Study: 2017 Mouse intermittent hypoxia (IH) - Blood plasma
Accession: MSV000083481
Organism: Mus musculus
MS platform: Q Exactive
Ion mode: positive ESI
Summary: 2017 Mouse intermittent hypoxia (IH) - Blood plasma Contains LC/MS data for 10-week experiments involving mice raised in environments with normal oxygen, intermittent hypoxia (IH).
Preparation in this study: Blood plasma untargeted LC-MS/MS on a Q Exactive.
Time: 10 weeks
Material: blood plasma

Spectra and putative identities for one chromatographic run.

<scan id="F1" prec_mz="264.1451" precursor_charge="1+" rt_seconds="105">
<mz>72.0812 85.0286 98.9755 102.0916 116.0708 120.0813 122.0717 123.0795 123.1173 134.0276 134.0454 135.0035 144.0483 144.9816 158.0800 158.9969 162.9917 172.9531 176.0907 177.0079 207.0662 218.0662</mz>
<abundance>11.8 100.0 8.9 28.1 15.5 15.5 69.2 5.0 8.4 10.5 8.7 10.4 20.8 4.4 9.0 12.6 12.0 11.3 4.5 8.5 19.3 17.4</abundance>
<label>"C4H10N+" "C4H5O2+" "" "C5H12NO+" "C5H10NO2+" "C8H10N+" "" "" "C9H15+" "" "C4H8NO4+" "" "" "" "" "" "" "" "" "" "" ""</label>
</scan>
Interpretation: [M+H]+ of CAR 4:0;O2, C11H21NO6 (rule-based lipid annotation).

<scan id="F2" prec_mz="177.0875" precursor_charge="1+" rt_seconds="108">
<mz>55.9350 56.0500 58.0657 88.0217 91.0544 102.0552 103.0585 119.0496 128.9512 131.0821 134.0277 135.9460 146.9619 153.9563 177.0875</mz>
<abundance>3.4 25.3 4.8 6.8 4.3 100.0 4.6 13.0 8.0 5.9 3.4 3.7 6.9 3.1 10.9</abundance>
<label>"" "C3H6N+" "C3H8N+" "" "" "C4H8NO2+" "" "" "" "C5H11N2O2+" "" "" "" "" "C6H13N2O4+ precursor"</label>
</scan>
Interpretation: Likely formula C6H12N2O4 ([M+H]+, ion C6H13N2O4+). Likely class: Carboxylic acids and derivatives.
Ranked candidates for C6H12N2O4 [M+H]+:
  Ethylenediaminediacetic acid, O=C(O)CNCCNCC(=O)O (0.45)
  2-amino-3-(carboxymethylamino)butanoic acid, CC(NCC(=O)O)C(N)C(=O)O (0.25)
  2-amino-4-(2-aminoacetyl)oxybutanoic acid, NCC(=O)OCCC(N)C(=O)O (0.06)
  none of these (0.24)

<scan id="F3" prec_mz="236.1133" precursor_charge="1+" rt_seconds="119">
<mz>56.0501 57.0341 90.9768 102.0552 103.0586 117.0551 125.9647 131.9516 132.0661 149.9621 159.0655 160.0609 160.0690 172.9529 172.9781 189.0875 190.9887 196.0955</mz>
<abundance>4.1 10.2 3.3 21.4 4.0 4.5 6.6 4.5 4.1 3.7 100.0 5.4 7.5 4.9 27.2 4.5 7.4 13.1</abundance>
<label>"" "C3H5O+" "" "" "" "C5H9O3+" "" "" "" "" "C7H11O4+" "C6H10NO4+" "" "" "" "" "" ""</label>
</scan>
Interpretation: The ion is C9H18NO6+.

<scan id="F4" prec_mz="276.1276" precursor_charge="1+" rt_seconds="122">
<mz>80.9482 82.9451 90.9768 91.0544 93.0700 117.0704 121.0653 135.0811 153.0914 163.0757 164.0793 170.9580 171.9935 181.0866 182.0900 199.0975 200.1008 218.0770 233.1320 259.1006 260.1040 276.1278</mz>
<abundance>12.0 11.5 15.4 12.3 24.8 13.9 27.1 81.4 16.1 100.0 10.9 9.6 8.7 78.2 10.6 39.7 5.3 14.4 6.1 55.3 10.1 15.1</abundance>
<label>"" "" "" "C7H7+" "C7H9+" "C9H9+" "C8H9O+" "C9H11O+" "C9H13O2+" "C10H11O2+" "" "" "" "C10H13O3+" "" "C10H15O4+" "" "" "" "C12H19O4S+" "" "C12H22NO4S+ precursor"</label>
</scan>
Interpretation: Likely formula C12H18O4S ([M+NH4]+, ion C12H22NO4S+).

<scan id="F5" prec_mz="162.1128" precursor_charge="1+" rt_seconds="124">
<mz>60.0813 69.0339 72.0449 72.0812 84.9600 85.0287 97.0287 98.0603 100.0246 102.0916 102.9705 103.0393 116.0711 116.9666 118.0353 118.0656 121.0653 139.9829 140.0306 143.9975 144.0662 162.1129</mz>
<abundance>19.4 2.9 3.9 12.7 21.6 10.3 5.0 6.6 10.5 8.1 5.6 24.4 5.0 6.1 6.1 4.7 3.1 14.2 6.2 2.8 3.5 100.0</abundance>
<label>"C3H10N+" "C4H5O+" "C3H6NO+" "C4H10N+" "" "C4H5O2+" "" "C5H8NO+" "" "C5H12NO+" "" "C4H7O3+" "C5H10NO2+" "" "" "" "" "" "" "" "" "C7H16NO3+ precursor"</label>
</scan>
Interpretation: The ion is C7H16NO3+.

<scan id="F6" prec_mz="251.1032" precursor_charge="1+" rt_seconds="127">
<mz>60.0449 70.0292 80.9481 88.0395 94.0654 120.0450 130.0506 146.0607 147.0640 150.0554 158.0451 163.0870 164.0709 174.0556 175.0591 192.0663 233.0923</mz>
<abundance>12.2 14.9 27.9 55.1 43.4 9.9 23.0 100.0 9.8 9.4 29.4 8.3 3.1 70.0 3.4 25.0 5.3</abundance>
<label>"C2H6NO+" "C3H4NO+" "" "C3H6NO2+" "C6H8N+ from *c1ccccc1N" "C7H6NO+ from *C(=O)c1ccccc1N" "C5H8NO3+ from *CC(NC(C)=O)C(=O)O" "C9H8NO+" "" "C8H8NO2+" "C6H8NO4+ from *C(=O)CC(NC(C)=O)C(=O)O" "C9H11N2O+" "C9H10NO2+" "C10H8NO2+" "" "C10H10NO3+ from *C(CC(=O)c1ccccc1N)C(=O)O" "C12H13N2O3+"</label>
</scan>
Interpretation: Level 2: C12H14N2O4 | [M+H]+ | CC(=O)NC(CC(=O)c1ccccc1N)C(=O)O

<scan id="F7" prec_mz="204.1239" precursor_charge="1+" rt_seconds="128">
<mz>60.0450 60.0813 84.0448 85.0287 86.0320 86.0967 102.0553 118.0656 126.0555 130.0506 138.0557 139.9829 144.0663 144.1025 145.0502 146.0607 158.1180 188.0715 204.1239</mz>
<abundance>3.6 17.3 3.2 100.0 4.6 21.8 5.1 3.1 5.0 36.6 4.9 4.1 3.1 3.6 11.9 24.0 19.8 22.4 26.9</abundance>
<label>"" "C3H10N+" "" "C4H5O2+" "" "C5H12N+" "C4H8NO2+" "" "C6H8NO2+" "C5H8NO3+" "C7H8NO2+" "" "" "" "C6H9O4+" "" "C8H16NO2+" "" "C9H18NO4+ precursor"</label>
</scan>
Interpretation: The ion is C9H18NO4+.

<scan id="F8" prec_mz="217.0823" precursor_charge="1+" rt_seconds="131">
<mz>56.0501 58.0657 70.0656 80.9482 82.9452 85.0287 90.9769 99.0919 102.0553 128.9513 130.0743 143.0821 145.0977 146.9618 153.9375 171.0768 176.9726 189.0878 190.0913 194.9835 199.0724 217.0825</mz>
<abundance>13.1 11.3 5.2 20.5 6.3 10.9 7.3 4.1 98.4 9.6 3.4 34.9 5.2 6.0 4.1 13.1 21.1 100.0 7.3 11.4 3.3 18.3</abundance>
<label>"C3H6N+" "C3H8N+" "C4H8N+" "" "" "C4H5O2+" "" "C5H11N2+" "C4H8NO2+" "" "" "C6H11N2O2+" "C6H13N2O2+" "" "" "C7H11N2O3+" "" "C7H13N2O4+" "" "" "" "C8H13N2O5+ precursor"</label>
</scan>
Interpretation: Likely formula C8H12N2O5 ([M+H]+, ion C8H13N2O5+). Likely class: Carboxylic acids and derivatives.
Ranked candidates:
  2-[4-(carboxymethyl)-3-oxopiperazin-1-yl]acetic acid, O=C(O)CN1CCN(CC(=O)O)C(=O)C1 as [M+H]+ (0.19)
  Ethylenediaminetriacetic acid, O=C(O)CNCCN(CC(=O)O)CC(=O)O as [M+H-H2O]+ (0.07)
  none of these (0.74)
